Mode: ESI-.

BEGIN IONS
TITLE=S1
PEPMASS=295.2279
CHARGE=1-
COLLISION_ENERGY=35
295.227 100 C18H31O3- (precursor)
277.217 7
256.221 4
195.138 23 C12H19O2-
167.107 5 C10H15O2-
141.128 5 C9H17O-
125.097 8 C8H13O-
113.097 10 C7H13O-
96.960 5
59.014 7 C2H3O2-
57.034 11 C3H5O-
END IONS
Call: The ion is C18H31O3-. Elutes at 61 s.

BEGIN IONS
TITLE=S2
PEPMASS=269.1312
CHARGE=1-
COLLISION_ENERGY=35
269.131 41 C14H22O3P- (precursor)
267.115 12
78.959 8 O3P-
62.964 100
END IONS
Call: Ion C14H22O3P-, likely [M-H]- of C14H23O3P; structure open. Likely class: Benzene and substituted derivatives. Elutes at 61 s.
Chance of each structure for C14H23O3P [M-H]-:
- (2,4-ditert-butylphenyl) dihydrogen phosphite, CC(C)(C)c1ccc(OP(O)O)c(C(C)(C)C)c1: 0.06
- 8-phenyloctyl dihydrogen phosphite, OP(O)OCCCCCCCCc1ccccc1: 0.05
- not listed: 0.89

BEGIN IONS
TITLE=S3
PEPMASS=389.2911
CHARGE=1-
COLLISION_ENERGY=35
60.017 11
59.013 100 C2H3O2-
END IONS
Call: The ion is C21H41O6-. Elutes at 61 s.

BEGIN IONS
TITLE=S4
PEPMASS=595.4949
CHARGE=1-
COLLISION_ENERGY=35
595.492 100 C36H67O6- (precursor)
577.481 14 C36H65O5-
559.471 5 C36H63O4-
373.346 5 C26H45O-
315.253 48 C18H35O4-
313.238 20 C18H33O4-
297.243 39 C18H33O3-
295.227 7 C18H31O3-
281.247 15 C18H33O2-
279.232 52 C18H31O2-
171.102 8 C9H15O3-
155.107 3 C9H15O2-
141.128 6 C9H17O-
127.112 3 C8H15O-
END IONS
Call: The ion is C36H67O6-. Elutes at 62 s.

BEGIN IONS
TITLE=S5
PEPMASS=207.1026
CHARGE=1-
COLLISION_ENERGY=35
163.112 100 C11H15O-
148.089 10
END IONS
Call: Ion C12H15O3-, likely [M-H]- of C12H16O3; structure open. Elutes at 62 s.

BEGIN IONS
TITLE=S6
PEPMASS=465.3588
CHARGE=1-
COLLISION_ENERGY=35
465.357 100 C28H49O5- (precursor)
447.347 21 C28H47O4-
421.368 27 C27H49O3-
405.336 12 C26H45O3-
403.357 7 C27H47O2-
349.274 10 C22H37O3-
307.227 4 C19H31O3-
297.243 5 C18H33O3-
295.227 7 C18H31O3-
281.247 4 C18H33O2-
279.232 15 C18H31O2-
167.107 5 C10H15O2-
113.097 7 C7H13O-
59.013 11 C2H3O2-
END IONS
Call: The ion is C28H49O5-. Elutes at 62 s.

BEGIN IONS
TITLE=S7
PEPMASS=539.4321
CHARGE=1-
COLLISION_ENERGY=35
539.430 50 C32H59O6- (precursor)
521.419 4 C32H57O5-
315.253 100 C18H35O4-
313.238 8 C18H33O4-
297.243 21 C18H33O3-
279.232 10 C18H31O2-
259.191 5 C14H27O4-
223.170 7 C14H23O2-
179.180 7 C13H23-
141.128 7 C9H17O-
END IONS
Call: Ion C32H59O6-, likely [M-H]- of C32H60O6; structure open. Elutes at 62 s.

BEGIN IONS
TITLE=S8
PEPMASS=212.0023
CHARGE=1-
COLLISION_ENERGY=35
212.001 4 C8H6NO4S- (precursor)
132.045 18 C8H6NO-
92.050 5 C6H6N-
80.965 49 HO3S-
79.957 100
END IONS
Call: Ion C8H6NO4S-, likely [M-H]- of C8H7NO4S; structure open. Likely class: Organic sulfuric acids and derivatives. Elutes at 60 s.
Chance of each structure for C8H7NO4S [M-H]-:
- Indoxyl sulfate, O=S(=O)(O)Oc1c[nH]c2ccccc12: 0.30
- O=S(=O)(O)Oc1ccc2[nH]ccc2c1 (in silico): 0.03
- not listed: 0.67

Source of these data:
Organism or sample type: Homo sapiens
Mass spectrometer: Thermo Orbitrap Fusion Lumos Tribrid
Sample: treatment: CD19 CAR T cell therapy; time: day 28 after CAR T infusion; method: HILIC negative; clinical group: leukemia, short-term responder to CD19 CAR T therapy; material: bone marrow serum; sample source: Bone marrow serum
Dataset: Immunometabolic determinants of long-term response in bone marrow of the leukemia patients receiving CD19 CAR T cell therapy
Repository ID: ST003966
